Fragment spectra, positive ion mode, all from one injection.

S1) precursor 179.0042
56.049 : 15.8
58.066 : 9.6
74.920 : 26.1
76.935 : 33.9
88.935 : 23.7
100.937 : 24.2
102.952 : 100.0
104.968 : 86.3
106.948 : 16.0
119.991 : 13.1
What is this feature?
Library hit: Arsenobetaine; C5H11AsO2; [M+H]+; C[As+](C)(C)CC(=O)[O-]. RT 17 s.

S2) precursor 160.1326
55.016 : 6.6
56.052 : 5.8
57.933 : 8.2
58.065 : 100.0 C3H8N+ (loss of C5H10O2)
59.074 : 13.5
60.080 : 8.8 C3H10N+ (loss of C5H8O2)
73.028 : 15.8 C3H5O2+ (loss of C5H13N)
84.962 : 9.4
89.944 : 7.1
132.095 : 5.9
What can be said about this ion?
Ion formula C8H18NO2+; adduct and structure open. (p = 1.00). RT 20 s.

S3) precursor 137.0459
52.031 : 9.3
55.029 : 100.0 C2H3N2+ (loss of C3H2N2O)
60.985 : 18.5
65.013 : 21.3 C3HN2+ (loss of C2H4N2O)
65.038 : 7.7
70.066 : 8.5
82.039 : 22.3 C3H4N3+ (loss of C2HNO)
92.024 : 14.4 C4H2N3+ (loss of CH3NO)
110.033 : 8.2 C4H4N3O+ (loss of HCN)
119.034 : 9.2 C5H3N4+ (loss of H2O)
Identity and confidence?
Level 3: C5H4N4O | [M+H]+ | Hypoxanthine or isomer | O=c1[nH]cnc2[nH]cnc12. RT 23 s.

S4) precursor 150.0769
52.017 : 30.9 C3H2N+ (loss of C3H6N4)
55.029 : 81.7 C2H3N2+ (loss of C4H5N3)
65.013 : 33.3 C3HN2+ (loss of C3H7N3)
66.022 : 30.8
67.028 : 52.9 C3H3N2+ (loss of C3H5N3)
69.044 : 43.1 C3H5N2+ (loss of C3H3N3)
81.032 : 28.7
92.023 : 32.0 C4H2N3+ (loss of C2H6N2)
108.044 : 100.0
135.053 : 45.2
What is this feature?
Ion formula C6H8N5+; adduct and structure open. (p = 0.99). RT 27 s.

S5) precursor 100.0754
53.039 : 7.7 C4H5+ (loss of CH5NO)
53.937 : 8.2
55.053 : 33.0 C4H7+ (loss of CH3NO)
55.935 : 72.8
57.934 : 42.1
58.065 : 100.0 C3H8N+ (loss of C2H2O)
59.048 : 35.1 C3H7O+ (loss of C2H3N)
59.056 : 8.8
72.938 : 26.3
74.936 : 8.7
What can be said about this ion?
Ion formula C5H10NO+; adduct and structure open. (p = 0.98). RT 34 s.

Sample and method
Organism listed for the study: Marine sponges, algae and tunicates
Study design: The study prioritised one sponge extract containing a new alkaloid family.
Material: marine sponge n-BuOH extract
Method: UPLC-QTOF MS/MS, Agilent 6545
Extract: n-BuOH partition of EtOH extract
Study: Marine Specimens Lab
